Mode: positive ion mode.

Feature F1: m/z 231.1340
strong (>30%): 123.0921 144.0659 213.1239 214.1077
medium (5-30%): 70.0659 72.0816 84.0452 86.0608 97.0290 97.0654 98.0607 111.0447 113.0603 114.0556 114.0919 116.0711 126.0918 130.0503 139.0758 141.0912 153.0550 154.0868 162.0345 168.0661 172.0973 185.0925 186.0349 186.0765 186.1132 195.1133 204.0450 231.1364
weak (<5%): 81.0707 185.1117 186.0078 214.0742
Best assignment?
Ion formula C10H19N2O4+; adduct and structure open. RT 3.0 min.
Fragment ions: m/z 231.1364 precursor; m/z 214.1077 C10H16NO4+ loss of NH3; m/z 213.1239 C10H17N2O3+ loss of H2O; m/z 195.1133 C10H15N2O2+ loss of 2 H2O; m/z 186.1132 C9H16NO3+ loss of CH3NO; m/z 186.0765 C8H12NO4+ loss of C2H7N; m/z 185.0925 C8H13N2O3+ loss of C2H6O; m/z 172.0973 C8H14NO3+ loss of C2H5NO; m/z 168.0661 C8H10NO3+ loss of C2H9NO; m/z 154.0868 C8H12NO2+ loss of C2H7NO2; m/z 153.0550 C8H9O3+ loss of C2H10N2O; m/z 144.0659 C6H10NO3+ loss of C4H9NO; m/z 141.0912 C8H13O2+ loss of C2H6N2O2; m/z 139.0758 C8H11O2+ loss of C2H8N2O2; m/z 130.0503 C5H8NO3+; m/z 126.0918 C7H12NO+; m/z 123.0921 C7H11N2+; m/z 116.0711 C5H10NO2+; m/z 114.0919 C6H12NO+; m/z 114.0556 C5H8NO2+; m/z 113.0603 C6H9O2+; m/z 111.0447 C6H7O2+; m/z 98.0607 C5H8NO+; m/z 97.0654 C6H9O+; m/z 97.0290 C5H5O2+; m/z 86.0608 C4H8NO+; m/z 84.0452 C4H6NO+; m/z 81.0707 C6H9+; m/z 72.0816 C4H10N+; m/z 70.0659 C4H8N+

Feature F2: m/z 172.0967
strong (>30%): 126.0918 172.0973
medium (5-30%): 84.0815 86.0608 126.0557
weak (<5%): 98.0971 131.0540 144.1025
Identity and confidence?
Ion formula C8H14NO3+; adduct and structure open. RT 3.0 min.
Fragment ions: m/z 172.0973 precursor; m/z 144.1025 C7H14NO2+ loss of CO; m/z 126.0918 C7H12NO+ loss of CH2O2; m/z 126.0557 C6H8NO2+ loss of C2H6O; m/z 98.0971 C6H12N+ loss of C2H2O3; m/z 86.0608 C4H8NO+ loss of C4H6O2; m/z 84.0815 C5H10N+ loss of C3H4O3

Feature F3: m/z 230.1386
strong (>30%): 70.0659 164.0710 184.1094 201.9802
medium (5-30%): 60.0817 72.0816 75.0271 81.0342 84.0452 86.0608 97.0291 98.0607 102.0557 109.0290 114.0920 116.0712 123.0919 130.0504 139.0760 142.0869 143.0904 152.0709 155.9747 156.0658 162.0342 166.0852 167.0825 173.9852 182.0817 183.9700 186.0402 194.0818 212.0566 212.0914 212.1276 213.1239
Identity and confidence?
Ion formula C11H20NO4+; adduct and structure open. RT 3.0 min.
Fragment ions: m/z 182.0817 C9H12NO3+ loss of C2H8O; m/z 164.0710 C9H10NO2+ loss of C2H10O2; m/z 156.0658 C7H10NO3+ loss of C4H10O; m/z 152.0709 C8H10NO2+ loss of C3H10O2; m/z 142.0869 C7H12NO2+ loss of C4H8O2; m/z 139.0760 C8H11O2+ loss of C3H9NO2; m/z 130.0504 C5H8NO3+; m/z 116.0712 C5H10NO2+; m/z 114.0920 C6H12NO+; m/z 109.0290 C6H5O2+; m/z 102.0557 C4H8NO2+; m/z 98.0607 C5H8NO+; m/z 97.0291 C5H5O2+; m/z 86.0608 C4H8NO+; m/z 84.0452 C4H6NO+; m/z 81.0342 C5H5O+; m/z 72.0816 C4H10N+; m/z 70.0659 C4H8N+; m/z 60.0817 C3H10N+

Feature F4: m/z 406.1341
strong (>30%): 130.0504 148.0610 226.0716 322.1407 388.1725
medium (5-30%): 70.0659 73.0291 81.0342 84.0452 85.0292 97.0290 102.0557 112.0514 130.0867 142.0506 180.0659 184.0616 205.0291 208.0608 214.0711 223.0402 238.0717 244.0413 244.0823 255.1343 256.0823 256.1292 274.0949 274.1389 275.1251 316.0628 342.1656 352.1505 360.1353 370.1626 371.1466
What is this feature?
Ion formula C16H24NO11+; adduct and structure open. RT 3.0 min.
Fragment ions: m/z 256.0823 C11H14NO6+; m/z 244.0823 C10H14NO6+; m/z 238.0717 C11H12NO5+; m/z 226.0716 C10H12NO5+; m/z 214.0711 C9H12NO5+; m/z 208.0608 C10H10NO4+; m/z 184.0616 C8H10NO4+; m/z 180.0659 C9H10NO3+; m/z 148.0610 C5H10NO4+; m/z 142.0506 C6H8NO3+; m/z 130.0867 C6H12NO2+; m/z 130.0504 C5H8NO3+; m/z 102.0557 C4H8NO2+; m/z 97.0290 C5H5O2+; m/z 85.0292 C4H5O2+; m/z 84.0452 C4H6NO+; m/z 81.0342 C5H5O+; m/z 73.0291 C3H5O2+; m/z 70.0659 C4H8N+

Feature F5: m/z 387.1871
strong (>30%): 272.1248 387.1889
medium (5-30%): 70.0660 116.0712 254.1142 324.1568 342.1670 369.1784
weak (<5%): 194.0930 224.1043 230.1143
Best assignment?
C16H27N4O7+; most likely C16H26N4O7 as [M+H]+. No structure assigned. Likely class: Carboxylic acids and derivatives. RT 2.9 min.
Fragment ions: m/z 387.1889 precursor; m/z 369.1784 C16H25N4O6+ loss of H2O; m/z 342.1670 C15H24N3O6+ loss of CH3NO; m/z 324.1568 C15H22N3O5+ loss of CH5NO2; m/z 272.1248 C11H18N3O5+; m/z 254.1142 C11H16N3O4+; m/z 194.0930 C9H12N3O2+; m/z 116.0712 C5H10NO2+; m/z 70.0660 C4H8N+

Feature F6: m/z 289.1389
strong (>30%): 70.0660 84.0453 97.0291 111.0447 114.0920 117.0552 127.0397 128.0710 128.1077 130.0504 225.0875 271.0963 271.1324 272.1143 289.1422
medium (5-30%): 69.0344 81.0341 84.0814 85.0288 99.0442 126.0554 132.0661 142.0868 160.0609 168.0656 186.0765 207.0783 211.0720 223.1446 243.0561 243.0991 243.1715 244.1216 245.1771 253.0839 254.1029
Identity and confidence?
Ion formula C12H21N2O6+; adduct and structure open. RT 2.9 min.
Fragment ions: m/z 289.1422 precursor; m/z 272.1143 C12H18NO6+ loss of NH3; m/z 254.1029 C12H16NO5+ loss of H2O + NH3; m/z 243.0991 C10H15N2O5+ loss of C2H6O; m/z 225.0875 C10H13N2O4+ loss of C2H8O2; m/z 211.0720 C9H11N2O4+ loss of C3H10O2; m/z 207.0783 C10H11N2O3+ loss of C2H10O3; m/z 186.0765 C8H12NO4+; m/z 168.0656 C8H10NO3+; m/z 160.0609 C6H10NO4+; m/z 142.0868 C7H12NO2+; m/z 132.0661 C5H10NO3+; m/z 130.0504 C5H8NO3+; m/z 128.1077 C7H14NO+; m/z 128.0710 C6H10NO2+; m/z 127.0397 C6H7O3+; m/z 126.0554 C6H8NO2+; m/z 117.0552 C5H9O3+; m/z 114.0920 C6H12NO+; m/z 111.0447 C6H7O2+; m/z 99.0442 C5H7O2+; m/z 97.0291 C5H5O2+; m/z 85.0288 C4H5O2+; m/z 84.0814 C5H10N+; m/z 84.0453 C4H6NO+; m/z 81.0341 C5H5O+; m/z 70.0660 C4H8N+; m/z 69.0344 C4H5O+

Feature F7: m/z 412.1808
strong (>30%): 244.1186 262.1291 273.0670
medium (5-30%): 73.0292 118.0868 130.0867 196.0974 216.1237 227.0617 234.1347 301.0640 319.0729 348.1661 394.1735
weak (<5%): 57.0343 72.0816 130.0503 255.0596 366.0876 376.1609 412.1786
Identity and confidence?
C16H30NO11+; most likely C16H29NO11 as [M+H]+. No structure assigned. RT 2.9 min.
Fragment ions: m/z 412.1786 precursor; m/z 394.1735 C16H28NO10+ loss of H2O; m/z 348.1661 C15H26NO8+ loss of CH2O2 + H2O; m/z 262.1291 C11H20NO6+; m/z 244.1186 C11H18NO5+; m/z 234.1347 C10H20NO5+; m/z 216.1237 C10H18NO4+; m/z 196.0974 C10H14NO3+; m/z 130.0867 C6H12NO2+; m/z 118.0868 C5H12NO2+; m/z 73.0292 C3H5O2+

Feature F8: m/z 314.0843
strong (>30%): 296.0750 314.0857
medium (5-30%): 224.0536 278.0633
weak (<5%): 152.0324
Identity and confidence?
Ion formula C11H17NNaO8+; adduct and structure open. RT 2.9 min.
Fragment ions: m/z 314.0857 precursor; m/z 296.0750 C11H15NNaO7+ loss of H2O; m/z 224.0536 C8H11NNaO5+ loss of C3H6O3

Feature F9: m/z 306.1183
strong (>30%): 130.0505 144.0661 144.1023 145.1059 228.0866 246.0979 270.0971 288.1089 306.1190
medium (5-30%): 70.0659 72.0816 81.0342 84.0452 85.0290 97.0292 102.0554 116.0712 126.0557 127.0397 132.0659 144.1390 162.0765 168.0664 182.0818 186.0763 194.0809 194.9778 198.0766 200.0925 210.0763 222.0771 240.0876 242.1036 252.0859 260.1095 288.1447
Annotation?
Ion formula C12H20NO8+; adduct and structure open. RT 2.9 min.
Fragment ions: m/z 306.1190 precursor; m/z 288.1089 C12H18NO7+ loss of H2O; m/z 246.0979 C10H16NO6+ loss of C2H4O2; m/z 242.1036 C11H16NO5+ loss of CH2O2 + H2O; m/z 240.0876 C11H14NO5+ loss of CH6O3; m/z 222.0771 C11H12NO4+ loss of CH8O4; m/z 210.0763 C10H12NO4+ loss of C2H8O4; m/z 200.0925 C9H14NO4+; m/z 198.0766 C9H12NO4+; m/z 186.0763 C8H12NO4+; m/z 182.0818 C9H12NO3+; m/z 168.0664 C8H10NO3+; m/z 162.0765 C6H12NO4+; m/z 144.1390 C8H18NO+; m/z 144.1023 C7H14NO2+; m/z 144.0661 C6H10NO3+; m/z 132.0659 C5H10NO3+; m/z 130.0505 C5H8NO3+; m/z 127.0397 C6H7O3+; m/z 126.0557 C6H8NO2+; m/z 116.0712 C5H10NO2+; m/z 102.0554 C4H8NO2+; m/z 97.0292 C5H5O2+; m/z 85.0290 C4H5O2+; m/z 84.0452 C4H6NO+; m/z 81.0342 C5H5O+; m/z 72.0816 C4H10N+; m/z 70.0659 C4H8N+

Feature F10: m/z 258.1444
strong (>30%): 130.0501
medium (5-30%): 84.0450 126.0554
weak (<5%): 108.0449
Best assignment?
Ion formula C11H20N3O4+; adduct and structure open. RT 2.9 min.
Fragment ions: m/z 130.0501 C5H8NO3+; m/z 126.0554 C6H8NO2+; m/z 84.0450 C4H6NO+

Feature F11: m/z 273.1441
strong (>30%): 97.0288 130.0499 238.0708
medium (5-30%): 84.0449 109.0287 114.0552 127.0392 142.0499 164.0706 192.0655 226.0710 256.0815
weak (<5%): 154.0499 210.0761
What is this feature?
Ion formula C12H21N2O5+; adduct and structure open. Another ion of the same compound would help confirm this. RT 2.9 min.
Fragment ions: m/z 210.0761 C10H12NO4+ loss of C2H9NO; m/z 192.0655 C10H10NO3+ loss of C2H11NO2; m/z 164.0706 C9H10NO2+; m/z 154.0499 C7H8NO3+; m/z 142.0499 C6H8NO3+; m/z 130.0499 C5H8NO3+; m/z 127.0392 C6H7O3+; m/z 114.0552 C5H8NO2+; m/z 109.0287 C6H5O2+; m/z 97.0288 C5H5O2+; m/z 84.0449 C4H6NO+

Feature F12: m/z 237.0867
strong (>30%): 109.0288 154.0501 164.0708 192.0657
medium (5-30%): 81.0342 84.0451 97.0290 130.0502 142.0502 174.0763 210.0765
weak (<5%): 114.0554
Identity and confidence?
Ion formula C11H13N2O4+; adduct and structure open. RT 2.9 min.
Fragment ions: m/z 210.0765 C10H12NO4+ loss of HCN; m/z 192.0657 C10H10NO3+ loss of CH3NO; m/z 164.0708 C9H10NO2+ loss of C2H3NO2; m/z 154.0501 C7H8NO3+ loss of C4H5NO; m/z 142.0502 C6H8NO3+ loss of C5H5NO; m/z 130.0502 C5H8NO3+; m/z 114.0554 C5H8NO2+; m/z 109.0288 C6H5O2+; m/z 97.0290 C5H5O2+; m/z 84.0451 C4H6NO+; m/z 81.0342 C5H5O+

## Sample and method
Source given for the study: cereal vinegar sediment (food)
MS platform: Q Exactive HF-X
Preparation in this study: 100 mg sediment extracted with 80% methanol containing 2-chlorophenylalanine, bead grinding, ultrasonication, centrifugation, 0.22 um filtration. Vanquish UHPLC, HSS T3 column, Q Exactive HF-X, positive mode, DDA HCD.
Material: cereal vinegar sediment
Method: positive mode, HSS T3, Q Exactive HF-X
Extract: 80% methanol
Dataset: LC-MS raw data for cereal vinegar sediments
Keywords: cereal vinegar sediment, LC-MS
MassIVE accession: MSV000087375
